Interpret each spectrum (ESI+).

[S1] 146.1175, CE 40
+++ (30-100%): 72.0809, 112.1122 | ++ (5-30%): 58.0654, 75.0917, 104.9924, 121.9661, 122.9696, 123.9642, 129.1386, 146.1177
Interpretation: The ion is C7H16NO2+. Likely class: Carboxylic acids and derivatives. Retention 304 s.
Peak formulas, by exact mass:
- m/z 146.1177 C7H16NO2+ (precursor)
- m/z 72.0809 C4H10N+ (loss of C3H6O2)
- m/z 58.0654 C3H8N+ (loss of C4H8O2)

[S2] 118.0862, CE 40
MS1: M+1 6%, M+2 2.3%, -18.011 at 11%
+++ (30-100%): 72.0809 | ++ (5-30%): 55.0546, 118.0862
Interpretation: The ion is C5H12NO2+. Retention 282 s.
Peak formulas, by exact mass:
- m/z 118.0862 C5H12NO2+ (precursor)
- m/z 72.0809 C4H10N+ (loss of CH2O2)
- m/z 55.0546 C4H7+ (loss of CH5NO2)

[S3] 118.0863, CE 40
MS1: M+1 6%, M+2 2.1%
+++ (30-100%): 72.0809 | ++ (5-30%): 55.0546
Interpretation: The ion is C5H12NO2+. Retention 353 s.
Peak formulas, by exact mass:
- m/z 72.0809 C4H10N+ (loss of CH2O2)
- m/z 55.0546 C4H7+ (loss of CH5NO2)

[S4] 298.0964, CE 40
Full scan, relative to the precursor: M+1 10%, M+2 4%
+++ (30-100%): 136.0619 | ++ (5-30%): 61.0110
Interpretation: Best structure, with high confidence: 5'-methylthioadenosine, CSCC1OC(n2cnc3c(N)ncnc32)C(O)C1O (C11H15N5O3S, [M+H]+). Retention 263 s.
Ranked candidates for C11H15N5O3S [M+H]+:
- 5'-methylthioadenosine, CSCC1OC(n2cnc3c(N)ncnc32)C(O)C1O 0.96
- none of these 0.04
Peak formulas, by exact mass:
- m/z 136.0619 C5H6N5+ protonated adenine
- m/z 61.0110 C2H5S+

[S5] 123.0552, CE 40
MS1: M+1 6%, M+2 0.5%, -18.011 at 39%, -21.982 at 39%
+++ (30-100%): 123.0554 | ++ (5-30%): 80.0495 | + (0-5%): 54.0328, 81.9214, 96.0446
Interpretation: C6H7N2O+; most likely C6H6N2O as [M+H]+. No structure assigned. Retention 283 s.
Ranked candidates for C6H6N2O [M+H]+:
- Nicotinamide, NC(=O)c1cccnc1 0.48
- Isonicotinamide, NC(=O)c1ccncc1 0.31
- none of these 0.21
Peak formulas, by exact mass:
- m/z 123.0554 C6H7N2O+ (precursor)
- m/z 96.0446 C5H6NO+ (loss of HCN)
- m/z 80.0495 C5H6N+ (loss of HNCO)

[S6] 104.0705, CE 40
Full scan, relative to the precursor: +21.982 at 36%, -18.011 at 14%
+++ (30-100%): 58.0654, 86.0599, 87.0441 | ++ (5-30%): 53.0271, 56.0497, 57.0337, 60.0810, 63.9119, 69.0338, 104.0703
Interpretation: C4H10NO2+; most likely C4H9NO2 as [M+H]+. No structure assigned. Retention 295 s.
Peak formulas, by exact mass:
- m/z 104.0703 C4H10NO2+ (precursor)
- m/z 87.0441 C4H7O2+ (loss of NH3)
- m/z 86.0599 C4H8NO+ (loss of H2O)
- m/z 69.0338 C4H5O+ (loss of H2O + NH3)
- m/z 60.0810 C3H10N+ (loss of CO2)
- m/z 58.0654 C3H8N+ (loss of CH2O2)
- m/z 57.0337 C3H5O+ (loss of CH5NO)
- m/z 56.0497 C3H6N+ (loss of CH4O2)

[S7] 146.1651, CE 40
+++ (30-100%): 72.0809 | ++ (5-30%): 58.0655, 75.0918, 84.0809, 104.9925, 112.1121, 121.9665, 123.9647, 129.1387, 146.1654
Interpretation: C7H19N3, seen as [M+H]+. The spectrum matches spermidine, NCCCCNCCCN (MSI level 2). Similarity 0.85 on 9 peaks. Retention 302 s.
Peak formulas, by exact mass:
- m/z 146.1654 C7H20N3+ (precursor)
- m/z 129.1387 C7H17N2+ (loss of NH3)
- m/z 75.0918 C3H11N2+ (loss of C4H9N)
- m/z 72.0809 C4H10N+ (loss of C3H10N2)
- m/z 58.0655 C3H8N+ (loss of C4H12N2)

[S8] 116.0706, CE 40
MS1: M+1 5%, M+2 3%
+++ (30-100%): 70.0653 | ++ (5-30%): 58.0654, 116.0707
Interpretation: The ion is C5H10NO2+. Retention 294 s.
Ranked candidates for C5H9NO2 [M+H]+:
- Proline, O=C(O)C1CCCN1 0.34
- Allylglycine, C=CCC(N)C(=O)O 0.03
- none of these 0.63
Peak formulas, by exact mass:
- m/z 116.0707 C5H10NO2+ (precursor)
- m/z 70.0653 C4H8N+ (loss of CH2O2)
- m/z 58.0654 C3H8N+ (loss of C2H2O2)

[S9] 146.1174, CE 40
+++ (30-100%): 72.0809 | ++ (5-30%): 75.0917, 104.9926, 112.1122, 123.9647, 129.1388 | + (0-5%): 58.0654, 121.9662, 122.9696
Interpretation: The ion is C7H16NO2+. Retention 328 s.
Peak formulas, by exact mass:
- m/z 72.0809 C4H10N+ (loss of C3H6O2)
- m/z 58.0654 C3H8N+ (loss of C4H8O2)

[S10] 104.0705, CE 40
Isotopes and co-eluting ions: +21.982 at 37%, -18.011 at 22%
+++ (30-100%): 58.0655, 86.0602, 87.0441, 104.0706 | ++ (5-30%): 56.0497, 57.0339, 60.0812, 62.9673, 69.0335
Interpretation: The ion is C4H10NO2+. Retention 260 s.
Peak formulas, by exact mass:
- m/z 104.0706 C4H10NO2+ (precursor)
- m/z 87.0441 C4H7O2+ (loss of NH3)
- m/z 86.0602 C4H8NO+ (loss of H2O)
- m/z 69.0335 C4H5O+ (loss of H2O + NH3)
- m/z 60.0812 C3H10N+ (loss of CO2)
- m/z 58.0655 C3H8N+ (loss of CH2O2)
- m/z 57.0339 C3H5O+ (loss of CH5NO)
- m/z 56.0497 C3H6N+ (loss of CH4O2)

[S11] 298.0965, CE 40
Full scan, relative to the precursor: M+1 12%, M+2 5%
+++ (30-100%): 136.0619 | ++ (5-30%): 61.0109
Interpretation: C11H15N5O3S, seen as [M+H]+. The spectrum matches 5'-methylthioadenosine, C(SC)C1OC(n2cnc3c(N)ncnc32)C(O)C1O (MSI level 2). Retention 299 s.
Peak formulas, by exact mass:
- m/z 136.0619 C5H6N5+ protonated adenine
- m/z 61.0109 C2H5S+

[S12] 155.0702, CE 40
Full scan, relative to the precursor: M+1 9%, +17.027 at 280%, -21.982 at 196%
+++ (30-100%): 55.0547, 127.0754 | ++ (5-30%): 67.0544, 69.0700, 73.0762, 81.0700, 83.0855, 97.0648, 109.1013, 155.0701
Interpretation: The ion is C8H11O3+. Retention 278 s.
Peak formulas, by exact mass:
- m/z 155.0701 C8H11O3+ (precursor)
- m/z 127.0754 C7H11O2+ (loss of CO)
- m/z 97.0648 C6H9O+ (loss of C2H2O2)
- m/z 83.0855 C6H11+ (loss of C2O3)
- m/z 81.0700 C6H9+ (loss of C2H2O3)
- m/z 69.0700 C5H9+ (loss of C3H2O3)
- m/z 67.0544 C5H7+ (loss of C3H4O3)
- m/z 55.0547 C4H7+

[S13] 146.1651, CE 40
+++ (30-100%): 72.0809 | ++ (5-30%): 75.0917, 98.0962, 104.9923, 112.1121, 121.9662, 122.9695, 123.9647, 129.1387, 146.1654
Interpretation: spermidine, NCCCCNCCCN or a close isomer (C7H19N3, [M+H]+). Retention 314 s.
Ranked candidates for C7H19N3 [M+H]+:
- spermidine, NCCCCNCCCN 0.50
- none of these 0.50
Peak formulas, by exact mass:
- m/z 146.1654 C7H20N3+ (precursor)
- m/z 129.1387 C7H17N2+ (loss of NH3)
- m/z 75.0917 C3H11N2+ (loss of C4H9N)
- m/z 72.0809 C4H10N+ (loss of C3H10N2)

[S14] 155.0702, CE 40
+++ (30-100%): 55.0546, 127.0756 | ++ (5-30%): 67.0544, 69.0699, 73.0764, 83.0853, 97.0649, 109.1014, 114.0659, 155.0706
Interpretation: The ion is C8H11O3+. Retention 290 s.
Peak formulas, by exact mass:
- m/z 155.0706 C8H11O3+ (precursor)
- m/z 127.0756 C7H11O2+ (loss of CO)
- m/z 97.0649 C6H9O+ (loss of C2H2O2)
- m/z 83.0853 C6H11+ (loss of C2O3)
- m/z 69.0699 C5H9+ (loss of C3H2O3)
- m/z 67.0544 C5H7+ (loss of C3H4O3)
- m/z 55.0546 C4H7+

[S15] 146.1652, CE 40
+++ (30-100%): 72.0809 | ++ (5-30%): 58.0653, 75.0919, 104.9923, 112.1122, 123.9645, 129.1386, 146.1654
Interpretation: [M+H]+, C7H19N3, NCCCCNCCCN, spermidine [level 2]. Retention 338 s.
Peak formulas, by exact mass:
- m/z 146.1654 C7H20N3+ (precursor)
- m/z 129.1386 C7H17N2+ (loss of NH3)
- m/z 75.0919 C3H11N2+ (loss of C4H9N)
- m/z 72.0809 C4H10N+ (loss of C3H10N2)
- m/z 58.0653 C3H8N+ (loss of C4H12N2)

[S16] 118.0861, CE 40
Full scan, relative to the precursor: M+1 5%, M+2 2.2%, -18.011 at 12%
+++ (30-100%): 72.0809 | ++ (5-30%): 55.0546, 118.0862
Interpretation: The ion is C5H12NO2+. Likely class: Carboxylic acids and derivatives. Retention 258 s.
Peak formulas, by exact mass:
- m/z 118.0862 C5H12NO2+ (precursor)
- m/z 72.0809 C4H10N+ (loss of CH2O2)
- m/z 55.0546 C4H7+ (loss of CH5NO2)

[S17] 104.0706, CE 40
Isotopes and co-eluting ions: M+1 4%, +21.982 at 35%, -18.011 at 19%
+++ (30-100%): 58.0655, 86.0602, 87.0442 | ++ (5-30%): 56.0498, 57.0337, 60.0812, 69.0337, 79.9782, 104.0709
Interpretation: C4H10NO2+; most likely C4H9NO2 as [M+H]+. No structure assigned. Retention 284 s.
Peak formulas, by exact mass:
- m/z 104.0709 C4H10NO2+ (precursor)
- m/z 87.0442 C4H7O2+ (loss of NH3)
- m/z 86.0602 C4H8NO+ (loss of H2O)
- m/z 69.0337 C4H5O+ (loss of H2O + NH3)
- m/z 60.0812 C3H10N+ (loss of CO2)
- m/z 58.0655 C3H8N+ (loss of CH2O2)
- m/z 57.0337 C3H5O+ (loss of CH5NO)
- m/z 56.0498 C3H6N+ (loss of CH4O2)

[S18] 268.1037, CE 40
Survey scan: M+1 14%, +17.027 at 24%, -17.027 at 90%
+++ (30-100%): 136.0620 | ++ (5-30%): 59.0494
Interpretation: The ion is C10H14N5O4+. Retention 340 s.
Ranked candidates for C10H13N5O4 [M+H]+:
- Adenosine, Nc1ncnc2c1ncn2C1OC(CO)C(O)C1O 0.27
- 2-(hydroxymethyl)-5-(2-imino-1H-purin-9-yl)oxolane-3,4-diol, N=c1nc2c(c[nH]1)ncn2C1OC(CO)C(O)C1O 0.05
- none of these 0.68
Peak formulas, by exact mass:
- m/z 136.0620 C5H6N5+
- m/z 59.0494 C3H7O+

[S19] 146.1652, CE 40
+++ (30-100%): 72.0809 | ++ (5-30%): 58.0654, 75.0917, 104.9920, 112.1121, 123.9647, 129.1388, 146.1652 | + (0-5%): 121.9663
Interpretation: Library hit: spermidine; C7H19N3; [M+H]+; NCCCCNCCCN. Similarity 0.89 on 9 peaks. Retention 326 s.
Peak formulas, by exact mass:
- m/z 146.1652 C7H20N3+ (precursor)
- m/z 129.1388 C7H17N2+ (loss of NH3)
- m/z 75.0917 C3H11N2+ (loss of C4H9N)
- m/z 72.0809 C4H10N+ (loss of C3H10N2)
- m/z 58.0654 C3H8N+ (loss of C4H12N2)

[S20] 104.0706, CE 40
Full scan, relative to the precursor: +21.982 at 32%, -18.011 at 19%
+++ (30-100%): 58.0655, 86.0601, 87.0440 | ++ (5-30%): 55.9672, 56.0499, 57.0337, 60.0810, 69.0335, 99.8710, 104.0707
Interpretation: C4H10NO2+; most likely C4H9NO2 as [M+H]+. No structure assigned. Retention 307 s.
Peak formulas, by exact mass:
- m/z 104.0707 C4H10NO2+ (precursor)
- m/z 87.0440 C4H7O2+ (loss of NH3)
- m/z 86.0601 C4H8NO+ (loss of H2O)
- m/z 69.0335 C4H5O+ (loss of H2O + NH3)
- m/z 60.0810 C3H10N+ (loss of CO2)
- m/z 58.0655 C3H8N+ (loss of CH2O2)
- m/z 57.0337 C3H5O+ (loss of CH5NO)
- m/z 56.0499 C3H6N+ (loss of CH4O2)

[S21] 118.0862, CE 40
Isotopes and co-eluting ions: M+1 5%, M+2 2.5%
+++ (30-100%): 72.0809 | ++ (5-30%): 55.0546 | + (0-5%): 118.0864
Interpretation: The ion is C5H12NO2+. Retention 294 s.
Peak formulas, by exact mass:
- m/z 118.0864 C5H12NO2+ (precursor)
- m/z 72.0809 C4H10N+ (loss of CH2O2)
- m/z 55.0546 C4H7+ (loss of CH5NO2)

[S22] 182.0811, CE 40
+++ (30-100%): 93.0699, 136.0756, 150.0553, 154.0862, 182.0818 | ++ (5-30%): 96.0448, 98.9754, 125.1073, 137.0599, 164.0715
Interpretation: The ion is C9H12NO3+. Retention 277 s.
Peak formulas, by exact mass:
- m/z 182.0818 C9H12NO3+ (precursor)
- m/z 164.0715 C9H10NO2+ (loss of H2O)
- m/z 154.0862 C8H12NO2+ (loss of CO)
- m/z 150.0553 C8H8NO2+ (loss of CH4O)
- m/z 137.0599 C8H9O2+ (loss of CH3NO)
- m/z 136.0756 C8H10NO+ (loss of CH2O2)
- m/z 96.0448 C5H6NO+ (loss of C4H6O2)
- m/z 93.0699 C7H9+ (loss of C2H3NO3)

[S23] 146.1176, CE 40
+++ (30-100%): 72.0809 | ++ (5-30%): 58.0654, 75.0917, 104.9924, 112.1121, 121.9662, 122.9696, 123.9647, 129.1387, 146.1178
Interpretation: The ion is C7H16NO2+. Likely class: Carboxylic acids and derivatives. Retention 316 s.
Peak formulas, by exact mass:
- m/z 146.1178 C7H16NO2+ (precursor)
- m/z 72.0809 C4H10N+ (loss of C3H6O2)
- m/z 58.0654 C3H8N+ (loss of C4H8O2)

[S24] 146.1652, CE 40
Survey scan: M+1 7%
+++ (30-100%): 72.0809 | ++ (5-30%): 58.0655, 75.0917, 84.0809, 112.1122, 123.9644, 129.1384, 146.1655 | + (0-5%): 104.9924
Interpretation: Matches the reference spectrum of spermidine. Formula C7H19N3, ion [M+H]+, structure NCCCCNCCCN. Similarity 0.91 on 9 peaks. Retention 350 s.
Peak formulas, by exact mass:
- m/z 146.1655 C7H20N3+ (precursor)
- m/z 129.1384 C7H17N2+ (loss of NH3)
- m/z 75.0917 C3H11N2+ (loss of C4H9N)
- m/z 72.0809 C4H10N+ (loss of C3H10N2)
- m/z 58.0655 C3H8N+ (loss of C4H12N2)

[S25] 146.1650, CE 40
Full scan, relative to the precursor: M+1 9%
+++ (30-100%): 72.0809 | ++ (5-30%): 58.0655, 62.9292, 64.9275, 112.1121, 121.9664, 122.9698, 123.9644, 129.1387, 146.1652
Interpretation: Neutral formula C7H19N3 ([M+H]+); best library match spermidine, SMILES NCCCCNCCCN. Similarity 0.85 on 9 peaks. Retention 255 s.
Peak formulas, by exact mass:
- m/z 146.1652 C7H20N3+ (precursor)
- m/z 129.1387 C7H17N2+ (loss of NH3)
- m/z 72.0809 C4H10N+ (loss of C3H10N2)
- m/z 58.0655 C3H8N+ (loss of C4H12N2)

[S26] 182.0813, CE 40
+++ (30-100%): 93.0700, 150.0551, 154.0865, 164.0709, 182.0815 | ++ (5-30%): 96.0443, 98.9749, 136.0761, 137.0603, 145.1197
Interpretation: The ion is C9H12NO3+. Retention 289 s.
Peak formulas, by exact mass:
- m/z 182.0815 C9H12NO3+ (precursor)
- m/z 164.0709 C9H10NO2+ (loss of H2O)
- m/z 154.0865 C8H12NO2+ (loss of CO)
- m/z 150.0551 C8H8NO2+ (loss of CH4O)
- m/z 137.0603 C8H9O2+ (loss of CH3NO)
- m/z 136.0761 C8H10NO+ (loss of CH2O2)
- m/z 96.0443 C5H6NO+ (loss of C4H6O2)
- m/z 93.0700 C7H9+ (loss of C2H3NO3)

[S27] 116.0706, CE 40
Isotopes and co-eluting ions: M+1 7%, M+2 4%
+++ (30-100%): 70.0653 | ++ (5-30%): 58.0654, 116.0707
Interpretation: The ion is C5H10NO2+. Retention 270 s.
Ranked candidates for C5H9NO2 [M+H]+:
- Proline, O=C(O)C1CCCN1 0.34
- Allylglycine, C=CCC(N)C(=O)O 0.04
- none of these 0.62
Peak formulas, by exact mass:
- m/z 116.0707 C5H10NO2+ (precursor)
- m/z 70.0653 C4H8N+ (loss of CH2O2)
- m/z 58.0654 C3H8N+ (loss of C2H2O2)

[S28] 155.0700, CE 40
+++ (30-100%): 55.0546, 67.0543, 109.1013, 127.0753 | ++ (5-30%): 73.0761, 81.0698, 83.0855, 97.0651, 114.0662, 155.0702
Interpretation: The ion is C8H11O3+. Retention 255 s.
Peak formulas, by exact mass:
- m/z 155.0702 C8H11O3+ (precursor)
- m/z 127.0753 C7H11O2+ (loss of CO)
- m/z 97.0651 C6H9O+ (loss of C2H2O2)
- m/z 83.0855 C6H11+ (loss of C2O3)
- m/z 81.0698 C6H9+ (loss of C2H2O3)
- m/z 67.0543 C5H7+ (loss of C3H4O3)
- m/z 55.0546 C4H7+

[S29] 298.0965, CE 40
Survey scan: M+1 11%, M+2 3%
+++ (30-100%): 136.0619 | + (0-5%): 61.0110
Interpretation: Neutral formula C11H15N5O3S ([M+H]+); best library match 5'-methylthioadenosine, SMILES CSCC1OC(n2cnc3c(N)ncnc32)C(O)C1O. Retention 275 s.
Peak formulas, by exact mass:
- m/z 136.0619 C5H6N5+ protonated adenine
- m/z 61.0110 C2H5S+

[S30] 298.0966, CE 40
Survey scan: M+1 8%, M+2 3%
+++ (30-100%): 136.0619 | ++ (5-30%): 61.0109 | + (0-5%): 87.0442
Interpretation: Best structure, with high confidence: 5'-methylthioadenosine, CSCC1OC(n2cnc3c(N)ncnc32)C(O)C1O (C11H15N5O3S, [M+H]+). Likely class: 5'-deoxyribonucleosides. Retention 323 s.
Ranked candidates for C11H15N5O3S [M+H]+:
- 5'-methylthioadenosine, CSCC1OC(n2cnc3c(N)ncnc32)C(O)C1O 0.96
- none of these 0.04
Peak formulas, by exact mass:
- m/z 136.0619 C5H6N5+ protonated adenine
- m/z 87.0442 C4H7O2+
- m/z 61.0109 C2H5S+

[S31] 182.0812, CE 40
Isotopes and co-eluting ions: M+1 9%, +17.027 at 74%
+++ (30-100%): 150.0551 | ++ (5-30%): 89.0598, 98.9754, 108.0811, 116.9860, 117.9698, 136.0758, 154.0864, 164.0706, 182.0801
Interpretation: C9H12NO3+; most likely C9H11NO3 as [M+H]+. No structure assigned. Retention 265 s.
Peak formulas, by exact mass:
- m/z 182.0801 C9H12NO3+ (precursor)
- m/z 164.0706 C9H10NO2+ (loss of H2O)
- m/z 154.0864 C8H12NO2+ (loss of CO)
- m/z 150.0551 C8H8NO2+ (loss of CH4O)
- m/z 136.0758 C8H10NO+ (loss of CH2O2)
- m/z 108.0811 C7H10N+ (loss of C2H2O3)
- m/z 89.0598 C4H9O2+ (loss of C5H3NO)

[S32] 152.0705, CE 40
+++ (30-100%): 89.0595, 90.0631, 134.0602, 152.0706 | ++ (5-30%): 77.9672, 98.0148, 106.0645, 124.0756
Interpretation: The ion is C8H10NO2+. Retention 287 s.
Peak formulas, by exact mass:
- m/z 152.0706 C8H10NO2+ (precursor)
- m/z 134.0602 C8H8NO+ (loss of H2O)
- m/z 124.0756 C7H10NO+ (loss of CO)
- m/z 106.0645 C7H8N+ (loss of CH2O2)

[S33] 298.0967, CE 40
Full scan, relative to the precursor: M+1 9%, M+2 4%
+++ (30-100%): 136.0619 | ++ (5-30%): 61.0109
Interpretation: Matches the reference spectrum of 5'-methylthioadenosine. Formula C11H15N5O3S, ion [M+H]+, structure c12ncn(C3OC(CSC)C(O)C3O)c1ncnc2N. Retention 311 s.
Peak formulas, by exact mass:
- m/z 136.0619 C5H6N5+ protonated adenine
- m/z 61.0109 C2H5S+

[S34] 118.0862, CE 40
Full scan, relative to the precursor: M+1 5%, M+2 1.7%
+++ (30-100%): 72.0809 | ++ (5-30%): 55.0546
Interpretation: The ion is C5H12NO2+. Retention 317 s.
Peak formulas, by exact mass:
- m/z 72.0809 C4H10N+ (loss of CH2O2)
- m/z 55.0546 C4H7+ (loss of CH5NO2)

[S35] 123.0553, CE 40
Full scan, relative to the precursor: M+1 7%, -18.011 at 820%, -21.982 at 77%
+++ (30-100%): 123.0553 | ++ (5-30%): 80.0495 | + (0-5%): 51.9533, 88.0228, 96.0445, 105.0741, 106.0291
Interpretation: Best structure, with high confidence: Nicotinamide, NC(=O)c1cccnc1 (C6H6N2O, [M+H]+). Retention 355 s.
Ranked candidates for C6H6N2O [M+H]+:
- Nicotinamide, NC(=O)c1cccnc1 0.90
- none of these 0.10
Peak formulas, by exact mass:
- m/z 123.0553 C6H7N2O+ (precursor)
- m/z 106.0291 C6H4NO+ (loss of NH3)
- m/z 96.0445 C5H6NO+ (loss of HCN)
- m/z 80.0495 C5H6N+ (loss of HNCO)

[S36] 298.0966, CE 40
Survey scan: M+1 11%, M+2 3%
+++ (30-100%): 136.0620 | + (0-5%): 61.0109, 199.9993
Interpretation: Best structure, with high confidence: 5'-methylthioadenosine, CSCC1OC(n2cnc3c(N)ncnc32)C(O)C1O (C11H15N5O3S, [M+H]+). Likely class: 5'-deoxyribonucleosides. Retention 287 s.
Ranked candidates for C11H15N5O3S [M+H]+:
- 5'-methylthioadenosine, CSCC1OC(n2cnc3c(N)ncnc32)C(O)C1O 0.96
- none of these 0.04
Peak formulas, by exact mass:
- m/z 136.0620 C5H6N5+ protonated adenine
- m/z 61.0109 C2H5S+

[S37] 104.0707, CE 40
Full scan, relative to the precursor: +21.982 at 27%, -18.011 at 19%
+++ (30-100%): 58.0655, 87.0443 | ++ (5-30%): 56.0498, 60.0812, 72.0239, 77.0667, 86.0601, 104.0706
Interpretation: The ion is C4H10NO2+. Retention 331 s.
Peak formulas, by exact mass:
- m/z 104.0706 C4H10NO2+ (precursor)
- m/z 87.0443 C4H7O2+ (loss of NH3)
- m/z 86.0601 C4H8NO+ (loss of H2O)
- m/z 60.0812 C3H10N+ (loss of CO2)
- m/z 58.0655 C3H8N+ (loss of CH2O2)
- m/z 56.0498 C3H6N+ (loss of CH4O2)

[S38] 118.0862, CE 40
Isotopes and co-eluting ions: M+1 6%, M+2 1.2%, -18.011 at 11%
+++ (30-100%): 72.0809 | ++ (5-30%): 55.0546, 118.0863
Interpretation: The ion is C5H12NO2+. Retention 270 s.
Peak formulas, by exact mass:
- m/z 118.0863 C5H12NO2+ (precursor)
- m/z 72.0809 C4H10N+ (loss of CH2O2)
- m/z 55.0546 C4H7+ (loss of CH5NO2)

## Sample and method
Source: Mus musculus
Instrument: Thermo Q Exactive Plus Orbitrap
Dose: 20 ng/mL
Treatment: IL-4
Genotype: wild type
Material: bone marrow-derived macrophages
Time: 16 hours
Sample metadata: chromatography: HILIC; XBridge Amide (100 x 4.6mm, 3.5um)
Project: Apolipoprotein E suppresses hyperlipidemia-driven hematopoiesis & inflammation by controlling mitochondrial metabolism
